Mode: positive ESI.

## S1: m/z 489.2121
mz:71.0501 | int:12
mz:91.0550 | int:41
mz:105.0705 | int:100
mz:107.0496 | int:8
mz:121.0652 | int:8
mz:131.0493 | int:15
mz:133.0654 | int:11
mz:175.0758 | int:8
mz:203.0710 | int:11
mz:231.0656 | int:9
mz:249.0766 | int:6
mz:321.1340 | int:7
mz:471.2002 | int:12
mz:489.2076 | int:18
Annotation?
The ion is C26H33O9+. It comes off at 203 s.
Annotated peaks: 71.0501 C4H7O+ | 91.0550 C7H7+ | 105.0705 C8H9+ | 107.0496 C7H7O+ | 121.0652 C8H9O+ | 131.0493 C9H7O+ | 133.0654 C9H9O+ | 175.0758 C11H11O2+ | 203.0710 C12H11O3+ | 231.0656 C13H11O4+ | 249.0766 C13H13O5+ | 321.1340 C17H21O6+

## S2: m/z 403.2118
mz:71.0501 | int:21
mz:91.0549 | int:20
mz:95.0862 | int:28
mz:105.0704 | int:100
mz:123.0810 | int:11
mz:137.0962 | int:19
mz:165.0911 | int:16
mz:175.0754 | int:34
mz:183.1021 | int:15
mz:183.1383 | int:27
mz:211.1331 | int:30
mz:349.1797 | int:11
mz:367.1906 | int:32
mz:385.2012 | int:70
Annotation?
The ion is C23H31O6+. It comes off at 211 s.
Annotated peaks: 71.0501 C4H7O+ | 91.0549 C7H7+ | 95.0862 C7H11+ | 105.0704 C8H9+ | 123.0810 C8H11O+ | 137.0962 C9H13O+ | 165.0911 C10H13O2+ | 175.0754 C11H11O2+ | 183.1021 C10H15O3+ | 183.1383 C11H19O2+ | 211.1331 C12H19O3+ | 367.1906 C23H27O4+ | 385.2012 C23H29O5+

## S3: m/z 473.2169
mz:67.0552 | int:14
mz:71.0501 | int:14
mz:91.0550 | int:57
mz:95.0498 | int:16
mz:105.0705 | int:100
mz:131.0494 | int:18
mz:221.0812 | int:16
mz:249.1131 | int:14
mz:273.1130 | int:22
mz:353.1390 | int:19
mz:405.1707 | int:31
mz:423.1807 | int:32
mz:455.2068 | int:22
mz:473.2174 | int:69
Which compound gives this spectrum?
The ion is C26H33O8+. It comes off at 209 s.
Annotated peaks: 67.0552 C5H7+ | 71.0501 C4H7O+ | 91.0550 C7H7+ | 95.0498 C6H7O+ | 105.0705 C8H9+ | 131.0494 C9H7O+ | 221.0812 C12H13O4+ | 249.1131 C14H17O4+ | 273.1130 C16H17O4+ | 353.1390 C21H21O5+ | 405.1707 C25H25O5+ | 423.1807 C25H27O6+ | 455.2068 C26H31O7+ | 473.2174 C26H33O8+ (precursor)

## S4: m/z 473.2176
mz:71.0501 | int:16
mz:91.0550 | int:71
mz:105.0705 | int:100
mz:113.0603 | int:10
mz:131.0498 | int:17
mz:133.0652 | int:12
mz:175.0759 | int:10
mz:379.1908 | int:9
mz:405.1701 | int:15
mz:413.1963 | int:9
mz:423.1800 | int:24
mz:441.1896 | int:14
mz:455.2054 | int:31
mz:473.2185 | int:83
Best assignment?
The ion is C26H33O8+. It comes off at 204 s.
Annotated peaks: 71.0501 C4H7O+ | 91.0550 C7H7+ | 105.0705 C8H9+ | 113.0603 C6H9O2+ | 131.0498 C9H7O+ | 133.0652 C9H9O+ | 175.0759 C11H11O2+ | 379.1908 C24H27O4+ | 405.1701 C25H25O5+ | 413.1963 C24H29O6+ | 473.2185 C26H33O8+ (precursor)

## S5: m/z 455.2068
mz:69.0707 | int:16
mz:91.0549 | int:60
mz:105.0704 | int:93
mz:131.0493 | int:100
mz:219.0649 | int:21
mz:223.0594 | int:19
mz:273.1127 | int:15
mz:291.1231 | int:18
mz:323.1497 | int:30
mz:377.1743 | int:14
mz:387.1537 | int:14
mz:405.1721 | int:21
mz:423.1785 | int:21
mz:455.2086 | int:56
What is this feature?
The ion is C26H31O7+. It comes off at 210 s.
Annotated peaks: 69.0707 C5H9+ | 91.0549 C7H7+ | 105.0704 C8H9+ | 131.0493 C9H7O+ | 273.1127 C16H17O4+ | 291.1231 C16H19O5+ | 323.1497 C17H23O6+ | 405.1721 C25H25O5+ | 455.2086 C26H31O7+ (precursor)

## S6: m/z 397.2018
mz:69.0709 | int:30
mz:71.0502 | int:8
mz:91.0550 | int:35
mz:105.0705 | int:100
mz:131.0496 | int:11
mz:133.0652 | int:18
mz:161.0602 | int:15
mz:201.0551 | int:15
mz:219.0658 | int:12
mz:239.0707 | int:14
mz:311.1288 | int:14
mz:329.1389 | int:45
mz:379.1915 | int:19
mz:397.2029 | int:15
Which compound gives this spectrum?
The ion is C24H29O5+. It comes off at 209 s.
Annotated peaks: 69.0709 C5H9+ | 71.0502 C4H7O+ | 91.0550 C7H7+ | 105.0705 C8H9+ | 131.0496 C9H7O+ | 133.0652 C9H9O+ | 161.0602 C10H9O2+ | 201.0551 C12H9O3+ | 219.0658 C12H11O4+ | 239.0707 C15H11O3+ | 311.1288 C19H19O4+ | 329.1389 C19H21O5+ | 379.1915 C24H27O4+ | 397.2029 C24H29O5+ (precursor)

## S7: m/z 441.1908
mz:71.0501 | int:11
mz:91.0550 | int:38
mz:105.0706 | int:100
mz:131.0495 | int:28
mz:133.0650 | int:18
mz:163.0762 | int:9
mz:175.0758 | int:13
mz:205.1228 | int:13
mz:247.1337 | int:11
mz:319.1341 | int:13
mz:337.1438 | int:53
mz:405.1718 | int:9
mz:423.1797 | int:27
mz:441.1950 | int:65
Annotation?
The ion is C25H29O7+. It comes off at 205 s.
Annotated peaks: 71.0501 C4H7O+ | 91.0550 C7H7+ | 105.0706 C8H9+ | 131.0495 C9H7O+ | 133.0650 C9H9O+ | 163.0762 C10H11O2+ | 175.0758 C11H11O2+ | 205.1228 C13H17O2+ | 247.1337 C15H19O3+ | 319.1341 C21H19O3+ | 337.1438 C21H21O4+ | 405.1718 C25H25O5+ | 441.1950 C25H29O7+ (precursor)

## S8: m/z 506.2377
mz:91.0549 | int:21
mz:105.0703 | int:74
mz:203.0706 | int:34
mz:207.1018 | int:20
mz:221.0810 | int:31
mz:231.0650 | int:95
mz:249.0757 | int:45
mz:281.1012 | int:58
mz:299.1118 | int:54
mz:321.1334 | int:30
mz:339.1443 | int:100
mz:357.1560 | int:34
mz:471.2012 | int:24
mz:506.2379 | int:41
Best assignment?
Likely formula C26H32O9 ([M+NH4]+, ion C26H36NO9+). It comes off at 205 s.
Annotated peaks: 91.0549 C7H7+ | 105.0703 C8H9+ | 203.0706 C12H11O3+ | 207.1018 C12H15O3+ | 221.0810 C12H13O4+ | 321.1334 C17H21O6+ | 339.1443 C17H23O7+ | 357.1560 C17H25O8+ | 506.2379 C26H36NO9+ (precursor)

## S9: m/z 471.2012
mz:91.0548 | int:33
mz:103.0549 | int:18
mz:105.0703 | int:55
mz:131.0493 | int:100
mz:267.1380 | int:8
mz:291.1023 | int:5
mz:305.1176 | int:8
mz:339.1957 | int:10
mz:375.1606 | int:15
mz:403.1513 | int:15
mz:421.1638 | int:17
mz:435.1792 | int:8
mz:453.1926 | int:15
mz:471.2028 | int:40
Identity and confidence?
The ion is C26H31O8+. It comes off at 208 s.
Annotated peaks: 91.0548 C7H7+ | 103.0549 C8H7+ | 105.0703 C8H9+ | 131.0493 C9H7O+ | 267.1380 C18H19O2+ | 291.1023 C19H15O3+ | 305.1176 C20H17O3+ | 339.1957 C22H27O3+ | 375.1606 C24H23O4+ | 453.1926 C26H29O7+ | 471.2028 C26H31O8+ (precursor)

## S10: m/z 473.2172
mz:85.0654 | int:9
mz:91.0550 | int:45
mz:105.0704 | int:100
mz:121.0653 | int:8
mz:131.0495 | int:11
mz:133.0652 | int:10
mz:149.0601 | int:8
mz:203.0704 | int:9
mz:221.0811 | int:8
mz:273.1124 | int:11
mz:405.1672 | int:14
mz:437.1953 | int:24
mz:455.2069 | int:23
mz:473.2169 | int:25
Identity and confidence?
The ion is C26H33O8+. It comes off at 211 s.
Annotated peaks: 85.0654 C5H9O+ | 91.0550 C7H7+ | 105.0704 C8H9+ | 121.0653 C8H9O+ | 131.0495 C9H7O+ | 133.0652 C9H9O+ | 149.0601 C9H9O2+ | 203.0704 C12H11O3+ | 221.0811 C12H13O4+ | 273.1124 C16H17O4+ | 455.2069 C26H31O7+ | 473.2169 C26H33O8+ (precursor)

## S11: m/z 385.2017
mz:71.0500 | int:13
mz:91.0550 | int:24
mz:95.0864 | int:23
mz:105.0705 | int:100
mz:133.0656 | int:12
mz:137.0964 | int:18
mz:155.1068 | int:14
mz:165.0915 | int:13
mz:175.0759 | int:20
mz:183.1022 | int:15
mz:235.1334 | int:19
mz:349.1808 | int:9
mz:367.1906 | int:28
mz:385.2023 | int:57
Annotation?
The ion is C23H29O5+. It comes off at 209 s.
Annotated peaks: 71.0500 C4H7O+ | 91.0550 C7H7+ | 95.0864 C7H11+ | 105.0705 C8H9+ | 133.0656 C9H9O+ | 137.0964 C9H13O+ | 155.1068 C9H15O2+ | 165.0915 C10H13O2+ | 175.0759 C11H11O2+ | 183.1022 C10H15O3+ | 235.1334 C14H19O3+ | 349.1808 C23H25O3+ | 367.1906 C23H27O4+ | 385.2023 C23H29O5+ (precursor)

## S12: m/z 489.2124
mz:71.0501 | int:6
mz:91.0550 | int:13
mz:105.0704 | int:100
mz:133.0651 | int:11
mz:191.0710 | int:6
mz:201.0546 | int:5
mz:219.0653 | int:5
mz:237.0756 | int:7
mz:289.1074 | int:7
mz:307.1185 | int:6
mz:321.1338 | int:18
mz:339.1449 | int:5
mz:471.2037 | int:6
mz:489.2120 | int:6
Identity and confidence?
The ion is C26H33O9+. It comes off at 210 s.
Annotated peaks: 71.0501 C4H7O+ | 91.0550 C7H7+ | 105.0704 C8H9+ | 133.0651 C9H9O+ | 191.0710 C11H11O3+ | 201.0546 C12H9O3+ | 219.0653 C12H11O4+ | 289.1074 C16H17O5+ | 307.1185 C16H19O6+ | 321.1338 C17H21O6+ | 339.1449 C17H23O7+ | 471.2037 C26H31O8+ | 489.2120 C26H33O9+ (precursor)

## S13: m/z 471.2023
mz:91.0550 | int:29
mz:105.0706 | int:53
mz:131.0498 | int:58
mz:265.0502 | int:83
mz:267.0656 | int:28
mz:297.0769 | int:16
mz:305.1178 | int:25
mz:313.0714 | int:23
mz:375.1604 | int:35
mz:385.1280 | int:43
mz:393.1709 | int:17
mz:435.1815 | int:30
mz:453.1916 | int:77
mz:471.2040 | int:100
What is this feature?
Best ion formula, uncertain: C26H31O8+. It comes off at 206 s.
Annotated peaks: 91.0550 C7H7+ | 105.0706 C8H9+ | 131.0498 C9H7O+ | 265.0502 C16H9O4+ | 267.0656 C16H11O4+ | 297.0769 C17H13O5+ | 305.1178 C20H17O3+ | 313.0714 C17H13O6+ | 375.1604 C24H23O4+ | 393.1709 C24H25O5+ | 435.1815 C26H27O6+ | 453.1916 C26H29O7+ | 471.2040 C26H31O8+ (precursor)

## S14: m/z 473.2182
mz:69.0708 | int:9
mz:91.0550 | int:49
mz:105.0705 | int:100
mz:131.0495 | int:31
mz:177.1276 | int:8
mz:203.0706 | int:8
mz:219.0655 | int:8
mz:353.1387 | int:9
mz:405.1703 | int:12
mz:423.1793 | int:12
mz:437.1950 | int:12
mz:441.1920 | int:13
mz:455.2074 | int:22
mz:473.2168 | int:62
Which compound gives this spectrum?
The ion is C26H33O8+. It comes off at 206 s.
Annotated peaks: 69.0708 C5H9+ | 91.0550 C7H7+ | 105.0705 C8H9+ | 131.0495 C9H7O+ | 177.1276 C12H17O+ | 203.0706 C12H11O3+ | 219.0655 C12H11O4+ | 353.1387 C21H21O5+ | 405.1703 C25H25O5+ | 441.1920 C25H29O7+ | 455.2074 C26H31O7+ | 473.2168 C26H33O8+ (precursor)

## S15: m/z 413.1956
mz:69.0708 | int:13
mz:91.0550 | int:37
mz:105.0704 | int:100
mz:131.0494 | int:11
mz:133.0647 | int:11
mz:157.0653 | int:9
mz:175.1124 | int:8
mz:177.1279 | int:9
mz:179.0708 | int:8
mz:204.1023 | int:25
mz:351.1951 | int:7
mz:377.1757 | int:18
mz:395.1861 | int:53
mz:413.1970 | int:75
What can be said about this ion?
The ion is C24H29O6+. May be an in-source fragment. It comes off at 211 s.
Annotated peaks: 69.0708 C5H9+ | 91.0550 C7H7+ | 105.0704 C8H9+ | 131.0494 C9H7O+ | 133.0647 C9H9O+ | 157.0653 C11H9O+ | 175.1124 C12H15O+ | 177.1279 C12H17O+ | 179.0708 C10H11O3+ | 377.1757 C24H25O4+ | 395.1861 C24H27O5+ | 413.1970 C24H29O6+ (precursor)

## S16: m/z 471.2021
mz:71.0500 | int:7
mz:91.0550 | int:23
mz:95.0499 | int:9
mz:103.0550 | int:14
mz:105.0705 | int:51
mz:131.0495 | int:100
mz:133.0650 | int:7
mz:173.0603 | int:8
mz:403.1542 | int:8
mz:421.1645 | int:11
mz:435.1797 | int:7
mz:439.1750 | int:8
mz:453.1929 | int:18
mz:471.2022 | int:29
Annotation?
The ion is C26H31O8+. It comes off at 203 s.
Annotated peaks: 71.0500 C4H7O+ | 91.0550 C7H7+ | 95.0499 C6H7O+ | 103.0550 C8H7+ | 105.0705 C8H9+ | 131.0495 C9H7O+ | 133.0650 C9H9O+ | 173.0603 C11H9O2+ | 403.1542 C25H23O5+ | 453.1929 C26H29O7+ | 471.2022 C26H31O8+ (precursor)

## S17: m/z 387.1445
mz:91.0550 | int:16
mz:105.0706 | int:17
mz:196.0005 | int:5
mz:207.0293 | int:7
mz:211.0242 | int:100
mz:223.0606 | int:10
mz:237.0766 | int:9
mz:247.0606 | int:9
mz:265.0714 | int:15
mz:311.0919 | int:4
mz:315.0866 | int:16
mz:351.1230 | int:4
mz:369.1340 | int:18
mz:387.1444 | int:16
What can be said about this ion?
The ion is C21H23O7+. It comes off at 210 s.
Annotated peaks: 91.0550 C7H7+ | 105.0706 C8H9+ | 207.0293 C10H7O5+ | 211.0242 C9H7O6+ | 223.0606 C11H11O5+ | 237.0766 C12H13O5+ | 247.0606 C13H11O5+ | 265.0714 C13H13O6+ | 311.0919 C18H15O5+ | 315.0866 C17H15O6+ | 369.1340 C21H21O6+ | 387.1444 C21H23O7+ (precursor)

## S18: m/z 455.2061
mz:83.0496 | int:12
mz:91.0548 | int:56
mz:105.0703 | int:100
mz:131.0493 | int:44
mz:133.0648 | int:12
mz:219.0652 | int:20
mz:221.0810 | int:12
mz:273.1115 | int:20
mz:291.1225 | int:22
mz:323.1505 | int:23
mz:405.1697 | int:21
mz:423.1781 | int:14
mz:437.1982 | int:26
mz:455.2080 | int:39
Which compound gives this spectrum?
The ion is C26H31O7+. It comes off at 208 s.
Annotated peaks: 83.0496 C5H7O+ | 91.0548 C7H7+ | 105.0703 C8H9+ | 131.0493 C9H7O+ | 133.0648 C9H9O+ | 219.0652 C12H11O4+ | 221.0810 C12H13O4+ | 323.1505 C17H23O6+ | 405.1697 C25H25O5+ | 437.1982 C26H29O6+ | 455.2080 C26H31O7+ (precursor)

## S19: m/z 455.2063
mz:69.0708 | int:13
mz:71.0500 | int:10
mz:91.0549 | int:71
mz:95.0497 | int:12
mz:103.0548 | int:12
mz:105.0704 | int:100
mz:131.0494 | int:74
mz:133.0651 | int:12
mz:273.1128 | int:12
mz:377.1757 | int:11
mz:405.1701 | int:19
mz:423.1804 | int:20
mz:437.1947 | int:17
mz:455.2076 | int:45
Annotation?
The ion is C26H31O7+. It comes off at 205 s.
Annotated peaks: 69.0708 C5H9+ | 71.0500 C4H7O+ | 91.0549 C7H7+ | 95.0497 C6H7O+ | 103.0548 C8H7+ | 105.0704 C8H9+ | 131.0494 C9H7O+ | 133.0651 C9H9O+ | 273.1128 C16H17O4+ | 377.1757 C24H25O4+ | 405.1701 C25H25O5+ | 423.1804 C25H27O6+ | 455.2076 C26H31O7+ (precursor)

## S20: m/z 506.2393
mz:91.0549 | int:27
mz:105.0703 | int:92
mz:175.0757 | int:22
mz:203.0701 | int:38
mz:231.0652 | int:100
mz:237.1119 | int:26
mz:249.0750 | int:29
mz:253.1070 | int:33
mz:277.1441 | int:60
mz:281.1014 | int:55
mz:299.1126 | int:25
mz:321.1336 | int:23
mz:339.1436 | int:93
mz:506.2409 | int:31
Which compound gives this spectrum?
Likely formula C26H32O9 ([M+NH4]+, ion C26H36NO9+). It comes off at 207 s.
Annotated peaks: 91.0549 C7H7+ | 105.0703 C8H9+ | 175.0757 C11H11O2+ | 231.0652 C13H11O4+ | 253.1070 C13H17O5+ | 277.1441 C16H21O4+ | 299.1126 C14H19O7+ | 321.1336 C17H21O6+ | 506.2409 C26H36NO9+ (precursor)

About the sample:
Organism or sample type: Secamone ligustrifolia
Mass spectrometer: Q Exactive
Method: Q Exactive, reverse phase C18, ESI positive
Extract: ethyl acetate (100%)
Material: leaves
Data set: sdiv ecometabolomics toydataset
